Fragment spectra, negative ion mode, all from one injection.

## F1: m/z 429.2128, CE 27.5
[59.014,9999] = C2H3O2- | [71.014,600] = C3H3O2- | [89.024,590] = C3H5O3- | [101.025,370] | [113.024,260] | [119.035,270] | [179.056,270] | [209.045,290] | [429.217,390] = C21H33O9- precursor
-> Ion C21H33O9-, likely [M-H]- of C21H34O9; structure open. (p = 0.74).

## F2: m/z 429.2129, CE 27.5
[59.014,9999] = C2H3O2- | [71.014,1450] = C3H3O2- | [73.029,520] = C3H5O2- | [85.030,450] = C4H5O2- | [89.024,1720] = C3H5O3- | [93.034,450] = C6H5O- | [96.960,310] | [99.045,1050] = C5H7O2- | [101.024,940] = C4H5O3- | [113.024,960] = C5H5O3- | [119.035,620] = C4H7O4- | [125.025,200] | [137.025,1180] = C7H5O3- | [161.046,360] | [179.056,360] | [267.125,350] | [267.159,330] | [429.215,2060] = C21H33O9- precursor
-> Ion C21H33O9-, likely [M-H]- of C21H34O9; structure open. (p = 0.72).

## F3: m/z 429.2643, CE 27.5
[57.034,960] = C3H5O- | [81.035,300] | [83.014,1220] = C4H3O2- | [123.045,410] = C7H7O2- | [125.024,9999] = C6H5O3- | [167.035,270] | [303.232,440] | [321.207,760] = C19H29O4- (C7H8O lost) | [334.215,280] | [347.222,260] | [385.275,310] | [429.262,860] = C26H37O5- precursor
-> Ion formula C26H37O5-; adduct and structure open. Class: Benzopyrans. (p = 1.00).

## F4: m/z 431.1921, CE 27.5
[59.014,9999] = C2H3O2- | [61.988,250] | [71.014,330] | [101.025,220] | [122.037,1920] = C7H6O2-• | [137.061,4209] = C8H9O2- | [161.045,270] | [209.118,4970] = C12H17O3- | [210.122,210]
-> Ion formula C20H31O10-; adduct and structure open. (p = 1.00).

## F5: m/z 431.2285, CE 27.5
[55.019,350] = C3H3O- | [57.034,280] = C3H5O- | [59.014,4809] = C2H3O2- | [61.988,280] | [71.014,2440] = C3H3O2- | [73.029,1220] = C3H5O2- | [83.014,800] = C4H3O2- | [85.029,1629] = C4H5O2- | [86.001,200] | [89.024,390] = C3H5O3- | [95.014,250] = C5H3O2- | [99.009,480] = C4H3O3- | [101.024,2639] = C4H5O3- | [111.009,240] = C5H3O3- | [113.024,980] = C5H5O3- | [119.035,230] = C4H7O4- | [125.024,180] | [161.046,370] = C6H9O5- | [209.118,230] = C12H17O3- | [227.035,1269] = C13H7O4- | [229.049,300] | [255.030,2199] | [256.036,220] | [284.033,1920] | [285.040,3091] | [286.045,200] | [387.239,700] = C20H35O7- (CO2 lost) | [431.228,9999] = C21H35O9- precursor
-> Ion C21H35O9-, likely [M-H]- of C21H36O9; structure open. (p = 0.91).

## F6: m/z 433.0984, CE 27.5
[59.014,1300] = C2H3O2- | [71.014,970] = C3H3O2- | [72.993,370] = C2HO3- | [75.009,930] = C2H3O3- | [85.030,820] = C4H5O2- | [87.009,280] = C3H3O3- | [89.024,250] = C3H5O3- | [95.014,270] = C5H3O2- | [99.009,600] = C4H3O3- | [111.009,190] = C5H3O3- | [113.025,800] = C5H5O3- | [115.004,210] = C4H3O4- | [123.009,460] | [124.017,1839] = C6H4O3-• | [139.004,300] | [139.040,1800] = C7H7O3- | [140.012,410] = C6H4O4-• | [166.998,290] | [168.006,2259] = C7H4O5-• | [181.014,370] = C8H5O5- | [183.030,3879] = C8H7O5- | [242.042,350] | [249.061,1310] = C9H13O8- (C8H8O5 lost) | [257.066,200] = C11H13O7- (C6H8O6 lost) | [356.074,230] | [371.098,230] = C16H19O10- (CH2O3 lost) | [415.087,470] = C17H19O12- (H2O lost) | [433.098,9999] = C17H21O13- precursor
-> Tentative composition C17H21O13-. (p = 0.86).

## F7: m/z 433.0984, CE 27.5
[59.014,1460] = C2H3O2- | [71.014,440] = C3H3O2- | [85.030,490] = C4H5O2- | [89.024,270] | [97.066,440] = C6H9O- | [99.009,320] | [111.009,380] | [116.928,290] | [121.066,350] | [123.009,870] | [124.017,2639] = C6H4O3-• | [124.988,3559] | [125.025,430] = C6H5O3- | [137.060,410] = C8H9O2- | [139.004,1070] | [150.032,290] | [153.019,320] | [155.071,770] = C8H11O3- | [165.056,4260] = C9H9O3- | [181.050,510] = C9H9O4- | [199.061,750] = C9H11O5- | [209.045,2639] = C10H9O5- | [225.041,310] | [226.048,1470] = C10H10O6-• | [227.056,9999] = C10H11O6- | [389.109,5878] = C16H21O11- (CO2 lost) | [390.113,290] | [433.098,6840] = C17H21O13- precursor
-> Ion C17H21O13-, likely [M-H]- of C17H22O13; structure open. (p = 0.82).

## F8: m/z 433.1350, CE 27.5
[59.014,1269] = C2H3O2- | [71.014,570] = C3H3O2- | [85.029,470] = C4H5O2- | [89.024,250] | [99.009,1000] = C4H3O3- | [123.009,590] | [125.024,360] = C6H5O3- | [137.024,770] = C7H5O3- | [149.061,620] = C9H9O2- | [153.019,400] = C7H5O4- | [165.056,850] = C9H9O3- | [167.071,450] = C9H11O3- | [177.055,650] = C10H9O3- | [193.050,820] = C10H9O4- | [195.066,550] = C10H11O4- | [199.061,320] = C9H11O5- | [211.061,730] = C10H11O5- | [225.076,260] | [227.056,2259] = C10H11O6- | [238.048,260] | [239.056,4938] = C11H11O6- (C7H14O6 lost) | [240.061,460] | [255.051,7280] = C11H11O7- (C7H14O5 lost) | [256.058,1090] = C11H12O7-• | [270.074,430] | [271.082,1210] = C12H15O7- (C6H10O5 lost) | [418.111,1880] = C17H22O12-• | [433.134,9999] = C18H25O12- precursor
-> Ion C18H25O12-, likely [M-H]- of C18H26O12; structure open. (p = 0.97).

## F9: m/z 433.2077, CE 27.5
[59.014,9999] = C2H3O2- | [71.014,510] = C3H3O2- | [89.024,240] | [101.025,380] | [271.025,350] | [300.028,550] | [301.036,570] | [433.208,290] = C20H33O10- precursor
-> Ion formula C20H33O10-; adduct and structure open. (p = 1.00).

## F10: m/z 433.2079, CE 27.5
[59.014,9999] = C2H3O2- | [61.988,680] | [71.014,300] | [101.024,320] | [331.176,720] = C16H27O7- (C4H6O3 lost) | [373.185,340]
-> Ion formula C20H33O10-; adduct and structure open. (p = 1.00).

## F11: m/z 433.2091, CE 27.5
[59.014,9999] = C2H3O2- | [61.988,750] | [71.014,390] | [73.030,240] | [101.025,300] | [313.166,260] | [331.175,720] = C16H27O7- (C4H6O3 lost) | [373.185,520]
-> Ion formula C20H33O10-; adduct and structure open. (p = 1.00).

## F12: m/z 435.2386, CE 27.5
[57.034,530] = C3H5O- | [59.014,270] = C2H3O2- | [61.988,350] | [63.032,290] | [65.040,860] = C5H5- | [67.019,930] = C4H3O- | [78.959,270] | [95.014,580] = C5H3O2- | [109.030,4099] = C6H5O2- | [137.025,1570] = C7H5O3- | [152.996,740] | [168.968,260] | [194.928,250] | [253.753,240] | [289.215,560] | [301.255,430] = C21H33O- (C3H2O6 lost) | [305.248,620] = C20H33O2- (C4H2O5 lost) | [310.909,270] | [315.198,310] | [329.248,3278] = C22H33O2- (C2H2O5 lost) | [333.207,540] = C20H29O4- (C4H6O3 lost) | [347.258,4890] = C22H35O3- (C2O4 lost) | [348.263,410] | [373.238,2910] = C23H33O4- (CH2O3 lost) | [391.249,2759] = C23H35O5- (CO2 lost) | [417.228,5151] = C24H33O6- (H2O lost) | [418.229,390] | [435.239,9999] = C24H35O7- precursor
-> Ion C24H35O7-, likely [M-H]- of C24H36O7; structure open. (p = 0.99).

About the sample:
Source given for the study: Ardisia japonica
Acquired on: Q Exactive
Dataset: Reference metabolome of Ardisia japonica, several tissues, redundant spectra removed
